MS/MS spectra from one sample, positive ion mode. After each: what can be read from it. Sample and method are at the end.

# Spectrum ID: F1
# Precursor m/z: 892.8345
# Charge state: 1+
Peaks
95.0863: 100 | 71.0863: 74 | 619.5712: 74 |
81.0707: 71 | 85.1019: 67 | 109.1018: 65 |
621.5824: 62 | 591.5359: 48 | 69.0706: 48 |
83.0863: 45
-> Assigned ions: 95.0863 C7H11+, 71.0863 C5H11+. The ion is C56H110NO6+. Class: Glycerolipids. tR 959 s.

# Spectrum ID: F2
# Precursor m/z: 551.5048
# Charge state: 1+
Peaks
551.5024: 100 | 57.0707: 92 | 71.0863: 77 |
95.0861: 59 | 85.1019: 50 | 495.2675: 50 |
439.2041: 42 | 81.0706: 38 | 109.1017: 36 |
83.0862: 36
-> The ion is best explained as C35H67O4+. tR 951 s.

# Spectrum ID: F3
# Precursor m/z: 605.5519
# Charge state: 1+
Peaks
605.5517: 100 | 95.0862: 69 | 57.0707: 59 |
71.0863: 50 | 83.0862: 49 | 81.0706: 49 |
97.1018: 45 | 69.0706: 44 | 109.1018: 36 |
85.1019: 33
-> The ion is C39H73O4+. Class: Glycerolipids. tR 953 s.

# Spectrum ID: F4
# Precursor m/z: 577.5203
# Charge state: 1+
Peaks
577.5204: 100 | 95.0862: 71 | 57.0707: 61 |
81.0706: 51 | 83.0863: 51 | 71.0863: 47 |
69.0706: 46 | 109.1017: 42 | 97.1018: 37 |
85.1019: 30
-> Assigned ions: 95.0862 C7H11+, 57.0707 C4H9+. The ion is C37H69O4+. Class: Glycerolipids. tR 1009 s.

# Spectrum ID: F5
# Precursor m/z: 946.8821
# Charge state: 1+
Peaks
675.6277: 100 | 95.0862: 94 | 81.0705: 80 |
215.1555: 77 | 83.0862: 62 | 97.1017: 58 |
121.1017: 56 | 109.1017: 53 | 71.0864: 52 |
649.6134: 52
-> [M+NH4]+ of TG 57:2, C60H112O6 (rule-based lipid annotation). tR 986 s.

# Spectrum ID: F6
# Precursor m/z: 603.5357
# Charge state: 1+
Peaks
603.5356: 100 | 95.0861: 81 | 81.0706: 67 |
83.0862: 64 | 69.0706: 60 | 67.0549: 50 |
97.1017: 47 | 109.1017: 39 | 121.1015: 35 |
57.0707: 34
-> C39H71O4+; most likely C39H72O5 as [M+H-H2O]+. No structure assigned. Class: Glycerolipids. tR 965 s.

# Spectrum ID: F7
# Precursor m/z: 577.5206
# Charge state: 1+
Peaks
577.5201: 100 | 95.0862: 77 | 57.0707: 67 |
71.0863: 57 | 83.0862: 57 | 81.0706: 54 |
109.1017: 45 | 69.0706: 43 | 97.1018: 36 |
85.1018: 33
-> Fragments: 95.0862 C7H11+, 83.0862 C6H11+, 71.0863 C5H11+, 57.0707 C4H9+. The ion is C37H69O4+. Class: Glycerolipids. tR 986 s.

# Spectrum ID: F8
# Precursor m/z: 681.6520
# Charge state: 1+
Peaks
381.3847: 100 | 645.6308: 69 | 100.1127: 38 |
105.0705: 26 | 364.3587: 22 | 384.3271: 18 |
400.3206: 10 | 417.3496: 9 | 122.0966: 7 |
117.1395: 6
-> C42H85N2O4+; most likely C42H84N2O4 as [M+H]+. No structure assigned. Class: Fatty Acyls. tR 1002 s.
Chance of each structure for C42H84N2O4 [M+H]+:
  CCCCCCC(O)CCCCCCCCCCC(=O)NCCCCCCNC(=O)CCCCCCCCCCC(O)CCCCCC: 30%
  other: 70%

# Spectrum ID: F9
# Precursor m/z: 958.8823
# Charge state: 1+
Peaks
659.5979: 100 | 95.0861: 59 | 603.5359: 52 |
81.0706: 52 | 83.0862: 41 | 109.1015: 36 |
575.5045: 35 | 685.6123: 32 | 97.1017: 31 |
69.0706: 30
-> Fragment formulas: 659.5979 C43H79O4+, 603.5359 C39H71O4+, 95.0861 C7H11+. The ion is C61H116NO6+. Class: Glycerolipids. tR 961 s.

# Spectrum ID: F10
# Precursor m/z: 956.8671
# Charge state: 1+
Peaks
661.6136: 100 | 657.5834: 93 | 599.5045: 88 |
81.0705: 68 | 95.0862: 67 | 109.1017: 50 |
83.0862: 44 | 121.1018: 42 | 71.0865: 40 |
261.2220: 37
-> Fragment formulas: 661.6136 C43H81O4+, 657.5834 C43H77O4+, 599.5045 C39H67O4+, 109.1017 C8H13+, 95.0862 C7H11+, 81.0705 C6H9+. The ion is C61H114NO6+. Class: Glycerolipids. tR 949 s.

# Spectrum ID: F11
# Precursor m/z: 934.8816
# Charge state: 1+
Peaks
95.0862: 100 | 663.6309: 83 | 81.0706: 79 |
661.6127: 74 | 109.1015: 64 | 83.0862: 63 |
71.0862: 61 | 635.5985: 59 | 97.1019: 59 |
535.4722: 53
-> The ion is C59H116NO6+. Class: Glycerolipids. tR 985 s.

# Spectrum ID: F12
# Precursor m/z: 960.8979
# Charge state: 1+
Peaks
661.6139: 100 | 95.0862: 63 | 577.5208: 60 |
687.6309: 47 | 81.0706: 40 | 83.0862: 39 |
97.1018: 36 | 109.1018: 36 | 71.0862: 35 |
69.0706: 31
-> Peaks explained: 687.6309 C45H83O4+, 661.6139 C43H81O4+, 577.5208 C37H69O4+, 95.0862 C7H11+. [M+NH4]+ of TG 58:2, C61H114O6 (rule-based lipid annotation). Only the total of carbons and double bonds is known. tR 986 s.

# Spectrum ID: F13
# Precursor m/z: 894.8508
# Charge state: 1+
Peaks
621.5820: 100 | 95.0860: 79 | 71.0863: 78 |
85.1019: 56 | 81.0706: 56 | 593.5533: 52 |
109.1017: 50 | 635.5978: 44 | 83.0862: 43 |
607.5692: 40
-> Fragment formulas: 621.5820 C40H77O4+, 95.0860 C7H11+, 85.1019 C6H13+, 71.0863 C5H11+. The ion is C56H112NO6+. Class: Glycerolipids. tR 985 s.

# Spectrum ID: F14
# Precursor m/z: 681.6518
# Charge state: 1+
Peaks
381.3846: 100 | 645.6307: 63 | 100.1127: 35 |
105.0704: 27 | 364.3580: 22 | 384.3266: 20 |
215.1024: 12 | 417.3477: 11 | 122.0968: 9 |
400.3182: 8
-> C42H85N2O4+; most likely C42H84N2O4 as [M+H]+. No structure assigned. Class: Fatty Acyls. tR 979 s.
Chance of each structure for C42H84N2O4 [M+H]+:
  CCCCCCC(O)CCCCCCCCCCC(=O)NCCCCCCNC(=O)CCCCCCCCCCC(O)CCCCCC: 30%
  other: 70%

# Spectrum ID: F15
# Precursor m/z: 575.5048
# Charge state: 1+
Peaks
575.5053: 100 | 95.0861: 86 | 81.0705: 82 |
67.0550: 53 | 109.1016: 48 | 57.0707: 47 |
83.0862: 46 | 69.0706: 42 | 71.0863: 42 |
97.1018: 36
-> C37H67O4+; most likely C37H68O5 as [M+H-H2O]+. No structure assigned. Class: Glycerolipids. tR 955 s.

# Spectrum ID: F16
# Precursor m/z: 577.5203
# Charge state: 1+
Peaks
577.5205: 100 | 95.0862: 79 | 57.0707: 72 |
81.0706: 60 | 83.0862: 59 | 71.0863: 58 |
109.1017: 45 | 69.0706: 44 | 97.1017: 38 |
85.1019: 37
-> The ion is C37H69O4+. Class: Glycerolipids. tR 975 s.

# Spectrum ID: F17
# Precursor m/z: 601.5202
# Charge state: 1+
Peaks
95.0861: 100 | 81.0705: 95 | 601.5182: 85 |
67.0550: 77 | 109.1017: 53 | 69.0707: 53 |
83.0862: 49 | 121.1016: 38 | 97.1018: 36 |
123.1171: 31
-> Peaks explained: 109.1017 C8H13+, 95.0861 C7H11+, 81.0705 C6H9+, 67.0550 C5H7+. The ion is C39H69O4+. Class: Glycerolipids. tR 979 s.

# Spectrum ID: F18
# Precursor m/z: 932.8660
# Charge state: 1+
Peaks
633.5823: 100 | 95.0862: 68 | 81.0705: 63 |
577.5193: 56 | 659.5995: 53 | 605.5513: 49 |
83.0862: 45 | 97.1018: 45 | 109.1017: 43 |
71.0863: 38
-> Fragments: 633.5823 C41H77O4+, 577.5193 C37H69O4+, 95.0862 C7H11+, 81.0705 C6H9+. The ion is C59H114NO6+. Class: Glycerolipids. tR 959 s.

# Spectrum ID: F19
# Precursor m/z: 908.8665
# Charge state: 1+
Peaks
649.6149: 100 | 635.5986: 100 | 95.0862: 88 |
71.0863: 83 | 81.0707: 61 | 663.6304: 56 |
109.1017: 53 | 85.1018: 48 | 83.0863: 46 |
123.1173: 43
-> [M+NH4]+ of TG 54:0, C57H110O6 (rule-based lipid annotation). tR 986 s.

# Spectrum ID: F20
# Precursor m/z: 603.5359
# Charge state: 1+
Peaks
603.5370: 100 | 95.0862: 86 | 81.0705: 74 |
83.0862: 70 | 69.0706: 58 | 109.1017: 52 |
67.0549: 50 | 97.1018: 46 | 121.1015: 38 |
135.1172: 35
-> The ion is C39H71O4+. Class: Glycerolipids. tR 1005 s.

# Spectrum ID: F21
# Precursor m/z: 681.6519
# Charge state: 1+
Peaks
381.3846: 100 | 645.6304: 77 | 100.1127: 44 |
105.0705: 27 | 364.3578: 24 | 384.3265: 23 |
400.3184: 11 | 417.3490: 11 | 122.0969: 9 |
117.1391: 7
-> C42H85N2O4+; most likely C42H84N2O4 as [M+H]+. No structure assigned. Class: Fatty Acyls. tR 990 s.
Chance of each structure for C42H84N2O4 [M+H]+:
  CCCCCCC(O)CCCCCCCCCCC(=O)NCCCCCCNC(=O)CCCCCCCCCCC(O)CCCCCC: 30%
  other: 70%

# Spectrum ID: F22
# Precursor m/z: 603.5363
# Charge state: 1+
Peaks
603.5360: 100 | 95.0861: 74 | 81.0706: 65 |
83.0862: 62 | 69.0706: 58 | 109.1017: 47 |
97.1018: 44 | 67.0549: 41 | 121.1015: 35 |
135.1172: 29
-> The ion is C39H71O4+. Class: Glycerolipids. tR 977 s.

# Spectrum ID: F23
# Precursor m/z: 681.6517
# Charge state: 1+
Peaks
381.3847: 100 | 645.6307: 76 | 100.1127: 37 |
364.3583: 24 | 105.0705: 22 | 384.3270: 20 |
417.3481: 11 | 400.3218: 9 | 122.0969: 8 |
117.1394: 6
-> C42H85N2O4+; most likely C42H84N2O4 as [M+H]+. No structure assigned. Class: Fatty Acyls. tR 956 s.
Chance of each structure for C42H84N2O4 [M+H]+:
  CCCCCCC(O)CCCCCCCCCCC(=O)NCCCCCCNC(=O)CCCCCCCCCCC(O)CCCCCC: 30%
  other: 70%

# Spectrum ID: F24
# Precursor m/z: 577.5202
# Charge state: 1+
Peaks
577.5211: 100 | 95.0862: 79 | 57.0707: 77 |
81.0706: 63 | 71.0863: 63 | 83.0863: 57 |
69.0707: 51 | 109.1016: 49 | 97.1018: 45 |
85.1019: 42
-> The ion is C37H69O4+. Class: Glycerolipids. tR 998 s.

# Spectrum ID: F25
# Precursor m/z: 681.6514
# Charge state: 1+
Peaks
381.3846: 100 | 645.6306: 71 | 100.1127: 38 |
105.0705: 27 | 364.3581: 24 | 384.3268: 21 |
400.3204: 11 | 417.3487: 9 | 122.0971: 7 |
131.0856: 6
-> C42H85N2O4+; most likely C42H84N2O4 as [M+H]+. No structure assigned. Class: Fatty Acyls. tR 968 s.
Chance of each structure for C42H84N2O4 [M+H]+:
  CCCCCCC(O)CCCCCCCCCCC(=O)NCCCCCCNC(=O)CCCCCCCCCCC(O)CCCCCC: 30%
  other: 70%

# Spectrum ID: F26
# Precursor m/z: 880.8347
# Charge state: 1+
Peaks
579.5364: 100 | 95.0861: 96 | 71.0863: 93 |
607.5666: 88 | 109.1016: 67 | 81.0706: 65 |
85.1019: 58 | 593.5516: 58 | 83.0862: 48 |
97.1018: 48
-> The ion is C55H110NO6+. Class: Glycerolipids. tR 958 s.

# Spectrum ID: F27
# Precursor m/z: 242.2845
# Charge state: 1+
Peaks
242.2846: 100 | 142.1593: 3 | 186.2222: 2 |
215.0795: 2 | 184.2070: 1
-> The ion is C16H36N+. Class: Organonitrogen compounds. tR 965 s.

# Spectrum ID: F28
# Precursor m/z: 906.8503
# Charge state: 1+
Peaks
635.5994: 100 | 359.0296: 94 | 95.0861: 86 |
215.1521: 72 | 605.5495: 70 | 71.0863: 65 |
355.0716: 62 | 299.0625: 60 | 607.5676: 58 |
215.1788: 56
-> The ion is C57H112NO6+. Class: Glycerolipids. tR 975 s.

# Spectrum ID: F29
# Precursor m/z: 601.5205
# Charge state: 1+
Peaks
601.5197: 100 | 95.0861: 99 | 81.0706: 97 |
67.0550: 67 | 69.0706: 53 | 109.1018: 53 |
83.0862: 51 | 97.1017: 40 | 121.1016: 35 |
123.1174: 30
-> Fragments: 109.1018 C8H13+, 95.0861 C7H11+, 83.0862 C6H11+, 81.0706 C6H9+, 69.0706 C5H9+, 67.0550 C5H7+. The ion is C39H69O4+. Class: Glycerolipids. tR 990 s.

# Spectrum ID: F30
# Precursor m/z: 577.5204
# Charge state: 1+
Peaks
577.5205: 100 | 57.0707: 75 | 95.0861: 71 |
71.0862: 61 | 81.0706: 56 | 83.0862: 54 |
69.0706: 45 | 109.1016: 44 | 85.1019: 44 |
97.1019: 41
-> Fragments: 95.0861 C7H11+, 83.0862 C6H11+, 81.0706 C6H9+, 71.0862 C5H11+, 69.0706 C5H9+, 57.0707 C4H9+. The ion is C37H69O4+. Class: Glycerolipids. tR 948 s.

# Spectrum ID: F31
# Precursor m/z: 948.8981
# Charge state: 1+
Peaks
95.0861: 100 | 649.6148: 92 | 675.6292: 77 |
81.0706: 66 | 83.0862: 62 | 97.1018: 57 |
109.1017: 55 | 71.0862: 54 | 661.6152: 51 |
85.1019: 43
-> Fragments: 675.6292 C44H83O4+, 649.6148 C42H81O4+, 95.0861 C7H11+, 81.0706 C6H9+. The ion is C60H118NO6+. Class: Glycerolipids. tR 1000 s.

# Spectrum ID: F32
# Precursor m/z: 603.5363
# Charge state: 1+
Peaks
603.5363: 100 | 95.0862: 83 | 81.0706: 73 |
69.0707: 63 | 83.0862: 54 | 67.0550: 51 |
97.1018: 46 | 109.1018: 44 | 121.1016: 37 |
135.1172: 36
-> Fragment formulas: 95.0862 C7H11+, 81.0706 C6H9+, 69.0707 C5H9+. The ion is C39H71O4+. Class: Glycerolipids. tR 953 s.

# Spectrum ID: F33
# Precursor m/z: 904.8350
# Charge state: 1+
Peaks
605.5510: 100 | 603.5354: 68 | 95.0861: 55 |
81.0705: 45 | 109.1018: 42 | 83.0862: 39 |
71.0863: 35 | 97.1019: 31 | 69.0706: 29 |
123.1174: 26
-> Peaks explained: 605.5510 C39H73O4+, 603.5354 C39H71O4+, 95.0861 C7H11+, 81.0705 C6H9+. The ion is C57H110NO6+. Class: Glycerolipids. tR 952 s.

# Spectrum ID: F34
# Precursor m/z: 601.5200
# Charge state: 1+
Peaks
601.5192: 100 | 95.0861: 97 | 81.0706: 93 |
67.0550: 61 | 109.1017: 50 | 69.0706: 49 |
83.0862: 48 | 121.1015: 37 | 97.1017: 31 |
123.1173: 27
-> Peaks explained: 109.1017 C8H13+, 95.0861 C7H11+, 83.0862 C6H11+, 81.0706 C6H9+, 69.0706 C5H9+, 67.0550 C5H7+. C39H69O4+; most likely C39H70O5 as [M+H-H2O]+. No structure assigned. Class: Glycerolipids. tR 966 s.

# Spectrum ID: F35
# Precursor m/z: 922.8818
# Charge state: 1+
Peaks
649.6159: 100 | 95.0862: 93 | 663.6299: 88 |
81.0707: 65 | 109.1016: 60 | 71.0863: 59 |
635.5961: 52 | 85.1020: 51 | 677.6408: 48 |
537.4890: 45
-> Level 3: TG 55:0 | C58H112O6 | [M+NH4]+. Sum composition; the individual chains are not resolved. tR 998 s.

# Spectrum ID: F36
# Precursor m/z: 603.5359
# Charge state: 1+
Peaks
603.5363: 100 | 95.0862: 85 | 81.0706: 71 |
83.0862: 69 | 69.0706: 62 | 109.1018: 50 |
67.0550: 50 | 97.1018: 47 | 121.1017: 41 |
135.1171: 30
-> The ion is C39H71O4+. Class: Glycerolipids. tR 989 s.

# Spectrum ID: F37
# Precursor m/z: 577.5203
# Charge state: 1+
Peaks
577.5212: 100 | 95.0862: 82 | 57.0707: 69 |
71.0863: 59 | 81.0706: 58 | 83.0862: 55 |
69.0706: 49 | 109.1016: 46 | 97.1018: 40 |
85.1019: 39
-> The ion is C37H69O4+. Class: Glycerolipids. tR 959 s.

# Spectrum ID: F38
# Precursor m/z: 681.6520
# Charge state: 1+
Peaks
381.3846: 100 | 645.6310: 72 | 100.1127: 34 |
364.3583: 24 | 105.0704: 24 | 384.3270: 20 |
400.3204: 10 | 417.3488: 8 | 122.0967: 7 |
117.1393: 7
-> C42H85N2O4+; most likely C42H84N2O4 as [M+H]+. No structure assigned. Class: Fatty Acyls. tR 1013 s.
Chance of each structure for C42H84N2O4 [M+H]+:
  CCCCCCC(O)CCCCCCCCCCC(=O)NCCCCCCNC(=O)CCCCCCCCCCC(O)CCCCCC: 30%
  other: 70%

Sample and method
Source: Danio rerio
Mass spectrometer: Thermo Q Exactive HF-X Orbitrap
This injection: genotype: tango2 mutant; time: 4 weeks; material: muscle; method: reversed phase C18, positive/negative switching, lipidomics; chromatography: Reversed phase; ACQUITY UPLC BEH C18 (100 x 2.1mm,1.7um)
Study: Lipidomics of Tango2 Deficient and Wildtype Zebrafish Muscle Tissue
